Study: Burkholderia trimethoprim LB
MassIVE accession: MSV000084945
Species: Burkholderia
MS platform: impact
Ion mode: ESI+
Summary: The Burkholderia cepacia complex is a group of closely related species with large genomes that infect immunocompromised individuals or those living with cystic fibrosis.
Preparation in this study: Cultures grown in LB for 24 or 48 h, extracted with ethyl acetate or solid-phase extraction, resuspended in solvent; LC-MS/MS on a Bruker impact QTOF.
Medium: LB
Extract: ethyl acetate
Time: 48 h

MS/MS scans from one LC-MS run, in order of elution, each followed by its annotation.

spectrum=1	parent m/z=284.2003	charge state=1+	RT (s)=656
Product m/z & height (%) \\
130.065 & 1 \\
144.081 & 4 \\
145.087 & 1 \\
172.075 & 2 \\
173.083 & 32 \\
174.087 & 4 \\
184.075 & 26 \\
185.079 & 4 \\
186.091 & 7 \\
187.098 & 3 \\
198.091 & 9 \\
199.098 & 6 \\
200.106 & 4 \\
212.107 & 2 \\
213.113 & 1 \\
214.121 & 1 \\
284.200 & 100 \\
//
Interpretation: Best formula C19H25NO as [M+H]+; not identified further.
Peak formulas, by exact mass: 144.081 C10H10N+; 172.075 C11H10NO+; 173.083 C11H11NO+•; 184.075 C12H10NO+; 186.091 C12H12NO+; 198.091 C13H12NO+; 199.098 C13H13NO+•; 200.106 C13H14NO+; 212.107 C14H14NO+; 284.200 C19H26NO+ (precursor)

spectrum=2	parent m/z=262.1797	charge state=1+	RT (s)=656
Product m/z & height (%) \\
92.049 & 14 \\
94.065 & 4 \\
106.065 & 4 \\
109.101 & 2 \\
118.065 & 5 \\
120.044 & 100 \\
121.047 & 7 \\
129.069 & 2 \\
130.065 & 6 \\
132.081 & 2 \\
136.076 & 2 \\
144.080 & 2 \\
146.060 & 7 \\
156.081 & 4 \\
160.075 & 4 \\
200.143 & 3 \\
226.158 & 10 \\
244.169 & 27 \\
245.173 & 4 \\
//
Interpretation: Ion formula C16H24NO2+; adduct and structure open. Confidence 0.99.
Peak formulas, by exact mass: 92.049 C6H6N+; 118.065 C8H8N+; 120.044 C7H6NO+; 130.065 C9H8N+; 146.060 C9H8NO+; 226.158 C16H20N+; 244.169 C16H22NO+

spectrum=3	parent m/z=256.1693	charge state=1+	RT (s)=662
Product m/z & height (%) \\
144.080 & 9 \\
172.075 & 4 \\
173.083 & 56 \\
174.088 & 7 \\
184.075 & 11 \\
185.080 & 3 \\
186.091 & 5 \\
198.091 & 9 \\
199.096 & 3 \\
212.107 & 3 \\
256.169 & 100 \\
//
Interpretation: Ion formula C17H22NO+; adduct and structure open. Likely class: Quinolines and derivatives. Confidence 1.00.
Peak formulas, by exact mass: 144.080 C10H10N+; 172.075 C11H10NO+; 173.083 C11H11NO+•; 184.075 C12H10NO+; 186.091 C12H12NO+; 198.091 C13H12NO+; 212.107 C14H14NO+; 256.169 C17H22NO+ (precursor)

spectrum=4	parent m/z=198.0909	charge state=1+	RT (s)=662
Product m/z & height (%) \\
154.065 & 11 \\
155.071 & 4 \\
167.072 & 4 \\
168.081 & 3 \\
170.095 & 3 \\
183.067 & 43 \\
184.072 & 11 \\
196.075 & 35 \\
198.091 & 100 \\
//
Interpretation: Ion formula C13H12NO+; adduct and structure open. Confidence 1.00.
Peak formulas, by exact mass: 154.065 C11H8N+; 170.095 C12H12N+; 183.067 C12H9NO+•; 198.091 C13H12NO+ (precursor)

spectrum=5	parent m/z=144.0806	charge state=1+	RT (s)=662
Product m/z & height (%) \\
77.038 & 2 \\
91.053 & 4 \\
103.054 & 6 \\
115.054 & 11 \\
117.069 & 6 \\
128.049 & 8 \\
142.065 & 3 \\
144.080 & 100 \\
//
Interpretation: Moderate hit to 2-Methylquinoline, Cc1ccc2ccccc2n1; C10H9N as [M+H]+. The formula is firmer than the structure. Belongs to Quinolines and derivatives.
Peak formulas, by exact mass: 77.038 C6H5+; 91.053 C7H7+; 103.054 C8H7+; 115.054 C9H7+; 117.069 C9H9+; 128.049 C9H6N+; 144.080 C10H10N+ (precursor)

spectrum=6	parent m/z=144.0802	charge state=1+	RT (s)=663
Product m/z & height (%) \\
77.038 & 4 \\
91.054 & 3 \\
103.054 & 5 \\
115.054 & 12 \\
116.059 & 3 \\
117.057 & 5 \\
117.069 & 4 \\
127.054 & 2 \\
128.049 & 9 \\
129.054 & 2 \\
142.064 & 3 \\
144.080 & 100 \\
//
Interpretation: Ion formula C10H10N+; adduct and structure open. Likely class: Indoles and derivatives. Confidence 1.00.
Peak formulas, by exact mass: 77.038 C6H5+; 91.054 C7H7+; 103.054 C8H7+; 115.054 C9H7+; 117.057 C8H7N+•; 117.069 C9H9+; 127.054 C10H7+; 128.049 C9H6N+; 144.080 C10H10N+ (precursor)

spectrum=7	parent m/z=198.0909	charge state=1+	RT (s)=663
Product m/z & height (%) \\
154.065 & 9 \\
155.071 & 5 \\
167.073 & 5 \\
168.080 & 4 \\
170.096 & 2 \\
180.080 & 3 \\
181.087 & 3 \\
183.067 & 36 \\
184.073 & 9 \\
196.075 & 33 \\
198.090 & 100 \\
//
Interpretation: Ion formula C13H12NO+; adduct and structure open. Confidence 1.00.
Peak formulas, by exact mass: 154.065 C11H8N+; 155.071 C11H9N+•; 167.073 C12H9N+•; 168.080 C12H10N+; 170.096 C12H12N+; 180.080 C13H10N+; 183.067 C12H9NO+•; 198.090 C13H12NO+ (precursor)

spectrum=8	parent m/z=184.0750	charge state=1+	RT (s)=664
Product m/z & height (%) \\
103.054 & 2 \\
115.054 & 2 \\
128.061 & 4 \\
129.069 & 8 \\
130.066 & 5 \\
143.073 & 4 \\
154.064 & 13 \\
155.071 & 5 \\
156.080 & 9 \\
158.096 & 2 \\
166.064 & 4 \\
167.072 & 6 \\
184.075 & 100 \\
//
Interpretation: Ion formula C12H10NO+; adduct and structure open. Confidence 1.00.
Peak formulas, by exact mass: 103.054 C8H7+; 115.054 C9H7+; 128.061 C10H8+•; 129.069 C10H9+; 130.066 C9H8N+; 143.073 C10H9N+•; 154.064 C11H8N+; 156.080 C11H10N+; 166.064 C12H8N+; 167.072 C12H9N+•; 184.075 C12H10NO+ (precursor)

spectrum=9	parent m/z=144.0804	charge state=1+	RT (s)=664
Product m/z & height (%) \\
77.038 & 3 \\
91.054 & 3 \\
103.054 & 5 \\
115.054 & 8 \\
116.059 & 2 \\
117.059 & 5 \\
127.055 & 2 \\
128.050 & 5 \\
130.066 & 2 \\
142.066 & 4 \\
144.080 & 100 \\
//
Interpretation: Ion formula C10H10N+; adduct and structure open. Likely class: Indoles and derivatives. Confidence 1.00.
Peak formulas, by exact mass: 77.038 C6H5+; 91.054 C7H7+; 103.054 C8H7+; 115.054 C9H7+; 127.055 C10H7+; 128.050 C9H6N+; 130.066 C9H8N+; 144.080 C10H10N+ (precursor)

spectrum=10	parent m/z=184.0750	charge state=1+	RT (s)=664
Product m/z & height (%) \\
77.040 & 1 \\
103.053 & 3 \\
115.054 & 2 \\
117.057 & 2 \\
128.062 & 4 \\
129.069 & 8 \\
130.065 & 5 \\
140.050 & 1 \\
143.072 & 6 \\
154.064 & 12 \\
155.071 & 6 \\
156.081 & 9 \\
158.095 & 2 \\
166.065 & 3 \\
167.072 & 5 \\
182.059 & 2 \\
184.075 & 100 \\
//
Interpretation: Ion formula C12H10NO+; adduct and structure open. Confidence 1.00.
Peak formulas, by exact mass: 103.053 C8H7+; 115.054 C9H7+; 117.057 C8H7N+•; 128.062 C10H8+•; 129.069 C10H9+; 130.065 C9H8N+; 140.050 C10H6N+; 143.072 C10H9N+•; 154.064 C11H8N+; 156.081 C11H10N+; 166.065 C12H8N+; 167.072 C12H9N+•; 184.075 C12H10NO+ (precursor)

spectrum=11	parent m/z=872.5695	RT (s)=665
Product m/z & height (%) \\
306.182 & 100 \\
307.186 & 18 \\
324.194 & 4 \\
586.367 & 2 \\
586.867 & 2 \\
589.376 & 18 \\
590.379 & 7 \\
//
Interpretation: No confident match or formula.

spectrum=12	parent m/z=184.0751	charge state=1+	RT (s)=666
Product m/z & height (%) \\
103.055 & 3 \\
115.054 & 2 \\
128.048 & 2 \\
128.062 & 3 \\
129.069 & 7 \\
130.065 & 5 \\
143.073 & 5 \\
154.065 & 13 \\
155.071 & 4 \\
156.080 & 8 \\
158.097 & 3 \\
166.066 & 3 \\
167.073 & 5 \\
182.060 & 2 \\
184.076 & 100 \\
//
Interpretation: Ion formula C12H10NO+; adduct and structure open. Confidence 1.00.
Peak formulas, by exact mass: 115.054 C9H7+; 128.048 C9H6N+; 128.062 C10H8+•; 129.069 C10H9+; 130.065 C9H8N+; 143.073 C10H9N+•; 154.065 C11H8N+; 156.080 C11H10N+; 167.073 C12H9N+•; 184.076 C12H10NO+ (precursor)

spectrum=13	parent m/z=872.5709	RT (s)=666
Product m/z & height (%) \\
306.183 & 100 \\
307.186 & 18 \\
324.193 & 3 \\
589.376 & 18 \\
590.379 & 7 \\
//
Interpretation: Unknown.

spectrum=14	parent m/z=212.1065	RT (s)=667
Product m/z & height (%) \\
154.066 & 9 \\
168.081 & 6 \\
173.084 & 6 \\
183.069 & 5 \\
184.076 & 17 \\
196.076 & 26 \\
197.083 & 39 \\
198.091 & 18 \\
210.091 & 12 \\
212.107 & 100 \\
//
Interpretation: Unassigned.

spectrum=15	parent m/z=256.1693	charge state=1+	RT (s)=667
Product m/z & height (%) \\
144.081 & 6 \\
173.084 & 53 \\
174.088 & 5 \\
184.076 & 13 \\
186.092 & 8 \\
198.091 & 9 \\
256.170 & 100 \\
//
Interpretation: Ion formula C17H22NO+; adduct and structure open. Likely class: Quinolines and derivatives. Confidence 1.00.
Peak formulas, by exact mass: 144.081 C10H10N+; 173.084 C11H11NO+•; 184.076 C12H10NO+; 198.091 C13H12NO+; 256.170 C17H22NO+ (precursor)

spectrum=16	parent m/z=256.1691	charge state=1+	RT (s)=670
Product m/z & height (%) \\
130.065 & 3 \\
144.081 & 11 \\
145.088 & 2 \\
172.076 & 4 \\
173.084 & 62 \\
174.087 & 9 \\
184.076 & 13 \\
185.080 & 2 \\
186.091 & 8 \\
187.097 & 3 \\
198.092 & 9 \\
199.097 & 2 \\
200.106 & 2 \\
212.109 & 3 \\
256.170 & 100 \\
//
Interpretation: Ion formula C17H22NO+; adduct and structure open. Likely class: Quinolines and derivatives. Confidence 1.00.
Peak formulas, by exact mass: 130.065 C9H8N+; 144.081 C10H10N+; 172.076 C11H10NO+; 173.084 C11H11NO+•; 184.076 C12H10NO+; 186.091 C12H12NO+; 256.170 C17H22NO+ (precursor)

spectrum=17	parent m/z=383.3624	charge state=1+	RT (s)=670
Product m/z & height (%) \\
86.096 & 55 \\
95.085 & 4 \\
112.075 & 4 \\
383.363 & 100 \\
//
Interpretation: Ion formula C23H47N2O2+; adduct and structure open. Confidence 0.98.
Peak formulas, by exact mass: 86.096 C5H12N+; 95.085 C7H11+; 112.075 C6H10NO+; 383.363 C23H47N2O2+ (precursor)
Ranked candidates: 4% CCCCCC=CCC=CCCCCCCCC(=O)NC(CO)C(C)C as [M+NH4]+; 3% CCCCCCCCCCCCCCCC(=O)NC(C(=O)NC)C(C)CC as [M+H]+; 3% 12-hydroxy-N-[[methyl(propyl)amino]methyl]octadec-9-enamide, CCCCCCC(O)CC=CCCCCCCCC(=O)NCN(C)CCC as [M+H]+; 90% none of these

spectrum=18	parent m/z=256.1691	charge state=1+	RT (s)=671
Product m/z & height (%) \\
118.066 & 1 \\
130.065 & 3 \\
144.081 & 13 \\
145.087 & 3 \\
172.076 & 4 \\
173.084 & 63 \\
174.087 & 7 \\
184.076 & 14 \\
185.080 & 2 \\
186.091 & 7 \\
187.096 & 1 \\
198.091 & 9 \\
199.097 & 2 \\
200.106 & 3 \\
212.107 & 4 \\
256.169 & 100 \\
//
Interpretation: Ion formula C17H22NO+; adduct and structure open. Likely class: Quinolines and derivatives. Confidence 1.00.
Peak formulas, by exact mass: 130.065 C9H8N+; 144.081 C10H10N+; 173.084 C11H11NO+•; 184.076 C12H10NO+; 186.091 C12H12NO+; 198.091 C13H12NO+; 200.106 C13H14NO+; 212.107 C14H14NO+; 256.169 C17H22NO+ (precursor)

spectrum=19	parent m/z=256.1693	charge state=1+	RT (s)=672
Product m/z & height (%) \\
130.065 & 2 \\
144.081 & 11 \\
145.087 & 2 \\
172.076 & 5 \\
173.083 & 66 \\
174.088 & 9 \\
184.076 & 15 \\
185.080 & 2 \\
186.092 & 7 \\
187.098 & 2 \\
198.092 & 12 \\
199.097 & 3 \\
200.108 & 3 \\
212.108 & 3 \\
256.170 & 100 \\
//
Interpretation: Ion formula C17H22NO+; adduct and structure open. Likely class: Quinolines and derivatives. Confidence 1.00.
Peak formulas, by exact mass: 144.081 C10H10N+; 173.083 C11H11NO+•; 184.076 C12H10NO+; 186.092 C12H12NO+; 198.092 C13H12NO+; 256.170 C17H22NO+ (precursor)

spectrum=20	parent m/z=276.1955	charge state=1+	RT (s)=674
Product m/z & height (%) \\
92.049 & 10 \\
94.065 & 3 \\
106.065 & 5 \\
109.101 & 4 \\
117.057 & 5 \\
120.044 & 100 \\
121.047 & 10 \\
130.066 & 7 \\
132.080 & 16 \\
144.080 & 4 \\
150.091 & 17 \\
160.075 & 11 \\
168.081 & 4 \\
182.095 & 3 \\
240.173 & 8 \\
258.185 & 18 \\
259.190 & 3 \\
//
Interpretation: C17H26NO2+; most likely C17H25NO2 as [M+H]+. No structure assigned. Confidence 0.97.
Peak formulas, by exact mass: 92.049 C6H6N+; 106.065 C7H8N+; 120.044 C7H6NO+; 132.080 C9H10N+; 150.091 C9H12NO+; 160.075 C10H10NO+; 240.173 C17H22N+; 258.185 C17H24NO+
